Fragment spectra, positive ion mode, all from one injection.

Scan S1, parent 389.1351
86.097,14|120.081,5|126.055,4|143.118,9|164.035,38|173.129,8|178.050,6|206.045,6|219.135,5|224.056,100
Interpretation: Ion C19H21N2O7+, likely [M+H]+ of C19H20N2O7; structure open. Class: Carboxylic acids and derivatives. (p = 0.92). Retention 610 s.
Annotated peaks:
86.097 = C5H12N+
120.081 = C8H10N+
143.118 = C7H15N2O+
164.035 = C8H6NO3+
178.050 = C9H8NO3+
206.045 = C10H8NO4+ (loss of C9H13NO3)
224.056 = C10H10NO5+ (loss of C9H11NO2)

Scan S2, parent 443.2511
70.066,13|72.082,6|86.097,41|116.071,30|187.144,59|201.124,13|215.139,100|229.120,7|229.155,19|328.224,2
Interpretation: Ion C20H35N4O7+, likely [M+H]+ of C20H34N4O7; structure open. (p = 0.95). Retention 610 s.
Annotated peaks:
70.066 = C4H8N+
72.082 = C4H10N+
86.097 = C5H12N+
116.071 = C5H10NO2+
187.144 = C9H19N2O2+
201.124 = C9H17N2O3+
215.139 = C10H19N2O3+
229.120 = C10H17N2O4+

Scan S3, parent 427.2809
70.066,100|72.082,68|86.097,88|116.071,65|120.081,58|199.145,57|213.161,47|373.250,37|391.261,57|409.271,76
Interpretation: Best ion formula, uncertain: C22H39N2O6+. (p = 0.56). Retention 611 s.
Annotated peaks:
70.066 = C4H8N+
72.082 = C4H10N+
86.097 = C5H12N+
116.071 = C5H10NO2+
120.081 = C8H10N+
199.145 = C10H19N2O2+
213.161 = C11H21N2O2+
373.250 = C22H33N2O3+ (loss of 3 H2O)
391.261 = C22H35N2O4+ (loss of 2 H2O)
409.271 = C22H37N2O5+ (loss of H2O)

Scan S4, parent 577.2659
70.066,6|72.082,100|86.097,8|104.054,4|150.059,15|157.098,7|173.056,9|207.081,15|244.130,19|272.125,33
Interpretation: The ion is C23H41N6O9S+. (p = 0.93). Retention 612 s.
Annotated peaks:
70.066 = C4H8N+
72.082 = C4H10N+
86.097 = C5H12N+
150.059 = C5H12NO2S+
157.098 = C7H13N2O2+
173.056 = C6H9N2O4+
207.081 = C7H15N2O3S+
244.130 = C10H18N3O4+
272.125 = C11H18N3O5+

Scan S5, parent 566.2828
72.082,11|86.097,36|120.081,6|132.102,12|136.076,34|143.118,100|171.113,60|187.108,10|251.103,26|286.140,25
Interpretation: The ion is C26H40N5O9+. (p = 0.94). Retention 612 s.
Annotated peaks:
72.082 = C4H10N+
86.097 = C5H12N+
120.081 = C8H10N+
132.102 = C6H14NO2+
136.076 = C8H10NO+
143.118 = C7H15N2O+
171.113 = C8H15N2O2+
187.108 = C8H15N2O3+
251.103 = C12H15N2O4+
286.140 = C12H20N3O5+

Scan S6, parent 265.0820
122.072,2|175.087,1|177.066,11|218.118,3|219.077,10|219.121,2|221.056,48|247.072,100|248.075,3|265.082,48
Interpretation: Ion C12H13N2O5+, likely [M+H]+ of C12H12N2O5; structure open. (p = 0.87). Retention 612 s.
Annotated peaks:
177.066 = C9H9N2O2+ (loss of C3H4O3)
219.077 = C11H11N2O3+ (loss of CH2O2)
221.056 = C10H9N2O4+ (loss of C2H4O)
247.072 = C12H11N2O4+ (loss of H2O)
265.082 = C12H13N2O5+ precursor
Chance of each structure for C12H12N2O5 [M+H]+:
temodox, Cc1c(C(=O)OCCO)[n+]([O-])c2ccccc2[n+]1[O-] (34%)
other (66%)

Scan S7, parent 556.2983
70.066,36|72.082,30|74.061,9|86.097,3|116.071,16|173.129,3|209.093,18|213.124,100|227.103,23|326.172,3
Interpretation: The ion is C25H42N5O9+. Class: Polypeptides. (p = 0.99). Retention 613 s.
Annotated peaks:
70.066 = C4H8N+
72.082 = C4H10N+
74.061 = C3H8NO+
116.071 = C5H10NO2+
209.093 = C10H13N2O3+
213.124 = C10H17N2O3+
227.103 = C10H15N2O4+

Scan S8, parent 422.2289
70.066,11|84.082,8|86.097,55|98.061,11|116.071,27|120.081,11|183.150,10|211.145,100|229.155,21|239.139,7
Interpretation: Ion C21H32N3O6+, likely [M+H]+ of C21H31N3O6; structure open. Class: Carboxylic acids and derivatives. (p = 0.99). Retention 613 s.
Annotated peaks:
70.066 = C4H8N+
84.082 = C5H10N+
86.097 = C5H12N+
98.061 = C5H8NO+
116.071 = C5H10NO2+
120.081 = C8H10N+
183.150 = C10H19N2O+
211.145 = C11H19N2O2+
229.155 = C11H21N2O3+ (loss of C10H11NO3)
239.139 = C12H19N2O3+ (loss of C9H13NO3)

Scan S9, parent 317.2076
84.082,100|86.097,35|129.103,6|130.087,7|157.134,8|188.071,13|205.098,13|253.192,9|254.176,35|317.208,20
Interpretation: Ion C15H29N2O5+, likely [M+H]+ of C15H28N2O5; structure open. Class: Carboxylic acids and derivatives. (p = 0.96). Retention 614 s.
Annotated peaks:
84.082 = C5H10N+
86.097 = C5H12N+
129.103 = C6H13N2O+ (loss of C9H16O4)
130.087 = C6H12NO2+ (loss of C9H17NO3)
157.134 = C8H17N2O+ (loss of C7H12O4)
253.192 = C14H25N2O2+ (loss of CH2O2 + H2O)
254.176 = C14H24NO3+ (loss of CH5NO2)
317.208 = C15H29N2O5+ precursor
Chance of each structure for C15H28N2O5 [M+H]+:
9-[[(5S)-5-amino-5-carboxypentyl]amino]-9-oxononanoic acid, NC(CCCCNC(=O)CCCCCCCC(=O)O)C(=O)O (19%)
9-[[(1S)-5-amino-1-carboxypentyl]amino]-9-oxononanoic acid, NCCCCC(NC(=O)CCCCCCCC(=O)O)C(=O)O (in silico) (6%)
other (75%)

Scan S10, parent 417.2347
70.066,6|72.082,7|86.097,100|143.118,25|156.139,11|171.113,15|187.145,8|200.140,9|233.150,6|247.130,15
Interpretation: Ion C18H33N4O7+, likely [M+H]+ of C18H32N4O7; structure open. (p = 0.91). Retention 614 s.
Annotated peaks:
70.066 = C4H8N+
72.082 = C4H10N+
86.097 = C5H12N+
143.118 = C7H15N2O+
156.139 = C9H18NO+
171.113 = C8H15N2O2+
187.145 = C9H19N2O2+
200.140 = C9H18N3O2+
233.150 = C10H21N2O4+ (loss of C8H12N2O3)
247.130 = C10H19N2O5+ (loss of C8H14N2O2)

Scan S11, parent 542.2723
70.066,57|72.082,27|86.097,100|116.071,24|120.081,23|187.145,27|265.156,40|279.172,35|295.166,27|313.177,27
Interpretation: Ion C25H40N3O10+, likely [M+H]+ of C25H39N3O10; structure open. (p = 0.91). Retention 614 s.
Annotated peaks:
70.066 = C4H8N+
72.082 = C4H10N+
86.097 = C5H12N+
116.071 = C5H10NO2+
120.081 = C8H10N+
187.145 = C9H19N2O2+
265.156 = C14H21N2O3+
279.172 = C15H23N2O3+
295.166 = C15H23N2O4+
313.177 = C15H25N2O5+
Chance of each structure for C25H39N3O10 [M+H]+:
CC(C)CC(NC(=O)C(NCC(=O)C(O)C(O)C(O)CO)C(C)O)C(=O)NC(Cc1ccccc1)C(=O)O (in silico) (16%)
CCC(C)C(NC(=O)C(NCC(=O)C(O)C(O)C(O)CO)C(C)O)C(=O)NC(Cc1ccccc1)C(=O)O (in silico) (3%)
other (81%)

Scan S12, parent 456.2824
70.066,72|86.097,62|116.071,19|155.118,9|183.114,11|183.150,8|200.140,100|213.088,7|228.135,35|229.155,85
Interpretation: Ion C21H38N5O6+, likely [M+H]+ of C21H37N5O6; structure open. Class: Polypeptides. (p = 0.97). Retention 615 s.
Annotated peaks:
70.066 = C4H8N+
86.097 = C5H12N+
116.071 = C5H10NO2+
155.118 = C8H15N2O+
183.114 = C9H15N2O2+
183.150 = C10H19N2O+
200.140 = C9H18N3O2+
213.088 = C9H13N2O4+
228.135 = C10H18N3O3+
229.155 = C11H21N2O3+

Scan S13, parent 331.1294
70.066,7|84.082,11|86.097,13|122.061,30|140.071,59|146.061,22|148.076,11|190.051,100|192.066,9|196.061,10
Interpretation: Best ion formula, uncertain: C17H19N2O5+. (p = 0.50). Retention 615 s.
Annotated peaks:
70.066 = C4H8N+
84.082 = C5H10N+
86.097 = C5H12N+
122.061 = C7H8NO+
140.071 = C7H10NO2+ (loss of C10H9NO3)
146.061 = C9H8NO+ (loss of C8H11NO4)
148.076 = C9H10NO+ (loss of C8H9NO4)
190.051 = C10H8NO3+ (loss of C7H11NO2)
192.066 = C10H10NO3+ (loss of C7H9NO2)
196.061 = C9H10NO4+ (loss of C8H9NO)

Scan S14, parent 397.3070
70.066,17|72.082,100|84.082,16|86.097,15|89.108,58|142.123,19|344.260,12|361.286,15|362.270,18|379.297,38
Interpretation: Ion C22H41N2O4+, likely [M+H]+ of C22H40N2O4; structure open. (p = 0.86). Retention 615 s.
Annotated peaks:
70.066 = C4H8N+
72.082 = C4H10N+
84.082 = C5H10N+
86.097 = C5H12N+
89.108 = C4H13N2+
142.123 = C8H16NO+
344.260 = C22H34NO2+ (loss of 2 H2O + NH3)
361.286 = C22H37N2O2+ (loss of 2 H2O)
362.270 = C22H36NO3+ (loss of H2O + NH3)
379.297 = C22H39N2O3+ (loss of H2O)

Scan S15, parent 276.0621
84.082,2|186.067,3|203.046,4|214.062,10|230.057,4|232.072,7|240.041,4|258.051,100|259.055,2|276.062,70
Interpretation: Ion C12H10N3O5+, likely [M+H]+ of C12H9N3O5; structure open. (p = 0.94). Retention 616 s.
Annotated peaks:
214.062 = C11H8N3O2+ (loss of CH2O3)
230.057 = C11H8N3O3+ (loss of CH2O2)
232.072 = C11H10N3O3+ (loss of CO2)
258.051 = C12H8N3O4+ (loss of H2O)
276.062 = C12H10N3O5+ precursor

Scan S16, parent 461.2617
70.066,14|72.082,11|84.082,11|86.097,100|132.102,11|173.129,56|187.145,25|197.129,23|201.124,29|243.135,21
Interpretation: The ion is C20H37N4O8+. (p = 0.96). Retention 616 s.
Annotated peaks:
70.066 = C4H8N+
72.082 = C4H10N+
84.082 = C5H10N+
86.097 = C5H12N+
132.102 = C6H14NO2+
173.129 = C8H17N2O2+
187.145 = C9H19N2O2+
197.129 = C10H17N2O2+
201.124 = C9H17N2O3+
243.135 = C11H19N2O4+

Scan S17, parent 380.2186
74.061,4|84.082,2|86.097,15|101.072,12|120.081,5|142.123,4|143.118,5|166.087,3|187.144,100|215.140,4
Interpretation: Ion C19H30N3O5+, likely [M+H]+ of C19H29N3O5; structure open. Class: Polypeptides. (p = 1.00). Retention 616 s.
Annotated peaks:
86.097 = C5H12N+
101.072 = C4H9N2O+
120.081 = C8H10N+
142.123 = C8H16NO+
143.118 = C7H15N2O+
187.144 = C9H19N2O2+ (loss of C10H11NO3)
Chance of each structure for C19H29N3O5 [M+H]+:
Thr-Ile-Phe, CCC(C)C(NC(=O)C(N)C(C)O)C(=O)NC(Cc1ccccc1)C(=O)O (44%)
Thr-Leu-Phe, CC(C)CC(NC(=O)C(N)C(C)O)C(=O)NC(Cc1ccccc1)C(=O)O (7%)
other (49%)

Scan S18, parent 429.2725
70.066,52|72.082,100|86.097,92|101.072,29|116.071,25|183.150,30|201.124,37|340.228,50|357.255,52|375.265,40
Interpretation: Ion C20H37N4O6+, likely [M+H]+ of C20H36N4O6; structure open. (p = 0.94). Retention 617 s.
Annotated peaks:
70.066 = C4H8N+
72.082 = C4H10N+
86.097 = C5H12N+
101.072 = C4H9N2O+
116.071 = C5H10NO2+
183.150 = C10H19N2O+
201.124 = C9H17N2O3+
340.228 = C20H28N4O+•

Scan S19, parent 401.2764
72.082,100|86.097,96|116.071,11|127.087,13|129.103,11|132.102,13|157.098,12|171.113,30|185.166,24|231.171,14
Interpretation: Ion C19H37N4O5+, likely [M+H]+ of C19H36N4O5; structure open. Class: Polypeptides. (p = 0.97). Retention 617 s.
Annotated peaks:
72.082 = C4H10N+
86.097 = C5H12N+
116.071 = C5H10NO2+
127.087 = C6H11N2O+
129.103 = C6H13N2O+
132.102 = C6H14NO2+
157.098 = C7H13N2O2+
171.113 = C8H15N2O2+
185.166 = C10H21N2O+
231.171 = C11H23N2O3+ (loss of C8H14N2O2)

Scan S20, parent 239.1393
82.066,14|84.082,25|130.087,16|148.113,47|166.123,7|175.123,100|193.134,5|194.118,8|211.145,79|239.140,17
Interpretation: Best ion formula, uncertain: C12H19N2O3+. Class: Carboxylic acids and derivatives. (p = 0.82). Retention 618 s.
Annotated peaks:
82.066 = C5H8N+ (loss of C7H11NO3)
84.082 = C5H10N+ (loss of C7H9NO3)
130.087 = C6H12NO2+ (loss of C6H7NO)
148.113 = C10H14N+ (loss of C2H5NO3)
166.123 = C10H16NO+ (loss of C2H3NO2)
175.123 = C11H15N2+ (loss of CH2O2 + H2O)
193.134 = C11H17N2O+ (loss of CH2O2)
194.118 = C11H16NO2+ (loss of CH3NO)
211.145 = C11H19N2O2+ (loss of CO)
239.140 = C12H19N2O3+ precursor
Chance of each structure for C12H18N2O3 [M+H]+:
2-amino-6-(2-formyl-5-methylpyrrol-1-yl)hexanoic acid, Cc1ccc(C=O)n1CCCCC(N)C(=O)O (in silico) (19%)
other (81%)

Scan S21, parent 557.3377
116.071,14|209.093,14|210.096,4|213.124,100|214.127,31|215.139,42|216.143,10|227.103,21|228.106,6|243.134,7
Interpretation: Not annotated. Retention 618 s.

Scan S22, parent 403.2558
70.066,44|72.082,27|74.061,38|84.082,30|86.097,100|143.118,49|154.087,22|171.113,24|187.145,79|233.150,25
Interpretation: Ion C18H35N4O6+, likely [M+H]+ of C18H34N4O6; structure open. (p = 0.97). Retention 618 s.
Annotated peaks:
70.066 = C4H8N+
72.082 = C4H10N+
74.061 = C3H8NO+
84.082 = C5H10N+
86.097 = C5H12N+
143.118 = C7H15N2O+
154.087 = C8H12NO2+
171.113 = C8H15N2O2+
187.145 = C9H19N2O2+
233.150 = C10H21N2O4+ (loss of C8H14N2O2)

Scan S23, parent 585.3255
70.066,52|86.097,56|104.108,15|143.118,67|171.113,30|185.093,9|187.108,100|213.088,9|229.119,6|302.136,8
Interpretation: The ion is C26H45N6O9+. (p = 0.95). Retention 619 s.
Annotated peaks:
70.066 = C4H8N+
86.097 = C5H12N+
104.108 = C5H14NO+
143.118 = C7H15N2O+
171.113 = C8H15N2O2+
185.093 = C8H13N2O3+
187.108 = C8H15N2O3+
213.088 = C9H13N2O4+
229.119 = C10H17N2O4+
302.136 = C12H20N3O6+

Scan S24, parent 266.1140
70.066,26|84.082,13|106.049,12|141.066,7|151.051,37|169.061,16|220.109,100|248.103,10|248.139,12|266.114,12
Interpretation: Ion C12H16N3O4+, likely [M+H]+ of C12H15N3O4; structure open. Class: Carboxylic acids and derivatives. (p = 0.96). Retention 620 s.
Annotated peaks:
70.066 = C4H8N+ (loss of C8H8N2O4)
84.082 = C5H10N+ (loss of C7H6N2O4)
141.066 = C6H9N2O2+ (loss of C6H7NO2)
151.051 = C7H7N2O2+ (loss of C5H9NO2)
169.061 = C7H9N2O3+ (loss of C5H7NO)
220.109 = C11H14N3O2+ (loss of CH2O2)
248.103 = C12H14N3O3+ (loss of H2O)
266.114 = C12H16N3O4+ precursor

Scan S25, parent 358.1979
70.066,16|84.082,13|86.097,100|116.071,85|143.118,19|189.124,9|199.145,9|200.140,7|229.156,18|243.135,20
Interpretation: Ion C16H28N3O6+, likely [M+H]+ of C16H27N3O6; structure open. Class: Carboxylic acids and derivatives. (p = 0.90). Retention 620 s.
Annotated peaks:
70.066 = C4H8N+
84.082 = C5H10N+
86.097 = C5H12N+
116.071 = C5H10NO2+
143.118 = C7H15N2O+
189.124 = C8H17N2O3+ (loss of C8H11NO3)
199.145 = C10H19N2O2+ (loss of C6H9NO4)
200.140 = C9H18N3O2+ (loss of C7H10O4)
229.156 = C11H21N2O3+ (loss of C5H7NO3)
243.135 = C11H19N2O4+ (loss of C5H9NO2)
Chance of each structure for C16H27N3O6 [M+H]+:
CCC(C)C(NC(=O)C(CO)NC(C)=O)C(=O)N1CCCC1C(=O)O (in silico) (12%)
other (88%)

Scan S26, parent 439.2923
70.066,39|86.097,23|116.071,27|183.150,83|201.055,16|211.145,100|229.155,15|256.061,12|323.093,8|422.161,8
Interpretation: Ion C22H39N4O5+, likely [M+H]+ of C22H38N4O5; structure open. Class: Polypeptides. (p = 0.94). Retention 620 s.
Annotated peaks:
70.066 = C4H8N+
86.097 = C5H12N+
116.071 = C5H10NO2+
183.150 = C10H19N2O+
201.055 = C12H9O3+
211.145 = C11H19N2O2+
229.155 = C11H21N2O3+
Chance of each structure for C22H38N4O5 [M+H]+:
CC(C)CC(N)C(=O)N1CCCC1C(=O)NC(CC(C)C)C(=O)N1CCCC1C(=O)O (in silico) (7%)
CCC(C)C(N)C(=O)N1CCCC1C(=O)NC(CC(C)C)C(=O)N1CCCC1C(=O)O (in silico) (4%)
CCC(C)C(NC(=O)C1CCCN1C(=O)C(N)CC(C)C)C(=O)N1CCCC1C(=O)O (in silico) (3%)
other (86%)

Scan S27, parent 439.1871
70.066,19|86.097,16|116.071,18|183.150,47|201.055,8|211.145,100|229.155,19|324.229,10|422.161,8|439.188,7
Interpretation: C24H27N2O6+ fits the precursor and fragments; [M+H]+ of C24H26N2O6. Structure not assigned. Retention 620 s.
Annotated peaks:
70.066 = C4H8N+
86.097 = C5H12N+
116.071 = C5H10NO2+
183.150 = C10H19N2O+
201.055 = C12H9O3+
211.145 = C11H19N2O2+
422.161 = C24H24NO6+ (loss of NH3)
439.188 = C24H27N2O6+ precursor

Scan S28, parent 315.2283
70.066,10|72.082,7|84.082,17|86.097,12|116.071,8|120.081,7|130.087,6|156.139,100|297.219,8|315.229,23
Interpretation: Ion C16H31N2O4+, likely [M+H]+ of C16H30N2O4; structure open. Class: Carboxylic acids and derivatives. (p = 0.92). Retention 621 s.
Annotated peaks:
70.066 = C4H8N+
72.082 = C4H10N+
84.082 = C5H10N+
86.097 = C5H12N+
116.071 = C5H10NO2+ (loss of C11H21NO2)
120.081 = C8H10N+ (loss of C8H21NO4)
130.087 = C6H12NO2+ (loss of C10H19NO2)
156.139 = C9H18NO+ (loss of C7H13NO3)
297.219 = C16H29N2O3+ (loss of H2O)
315.229 = C16H31N2O4+ precursor

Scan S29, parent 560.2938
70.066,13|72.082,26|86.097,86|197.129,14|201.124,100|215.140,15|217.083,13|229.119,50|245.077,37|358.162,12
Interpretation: Ion C24H42N5O10+, likely [M+H]+ of C24H41N5O10; structure open. (p = 0.97). Retention 621 s.
Annotated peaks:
70.066 = C4H8N+
72.082 = C4H10N+
86.097 = C5H12N+
197.129 = C10H17N2O2+
201.124 = C9H17N2O3+
215.140 = C10H19N2O3+
217.083 = C8H13N2O5+
229.119 = C10H17N2O4+
245.077 = C9H13N2O6+
358.162 = C15H24N3O7+

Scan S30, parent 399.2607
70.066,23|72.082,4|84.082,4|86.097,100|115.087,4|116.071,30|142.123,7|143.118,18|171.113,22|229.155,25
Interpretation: Ion C19H35N4O5+, likely [M+H]+ of C19H34N4O5; structure open. Class: Polypeptides. (p = 0.98). Retention 621 s.
Annotated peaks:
70.066 = C4H8N+
72.082 = C4H10N+
86.097 = C5H12N+
115.087 = C5H11N2O+
116.071 = C5H10NO2+
142.123 = C8H16NO+
143.118 = C7H15N2O+
171.113 = C8H15N2O2+
229.155 = C11H21N2O3+ (loss of C8H14N2O2)
Chance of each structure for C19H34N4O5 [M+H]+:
CCC(C)C(NC(=O)CN)C(=O)NC(C(=O)N1CCCC1C(=O)O)C(C)CC (in silico) (7%)
CCC(C)C(NC(=O)CN)C(=O)NC(CC(C)C)C(=O)N1CCCC1C(=O)O (in silico) (6%)
other (87%)

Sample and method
Sample origin: Mus musculus
MS platform: Q-Exactive
Study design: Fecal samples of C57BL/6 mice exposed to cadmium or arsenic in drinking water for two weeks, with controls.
Time: 2 weeks exposure
Medium: drinking water
Strain: C57BL/6
Material: feces
Method: nanoLC Q-Exactive positive DDA
Dataset: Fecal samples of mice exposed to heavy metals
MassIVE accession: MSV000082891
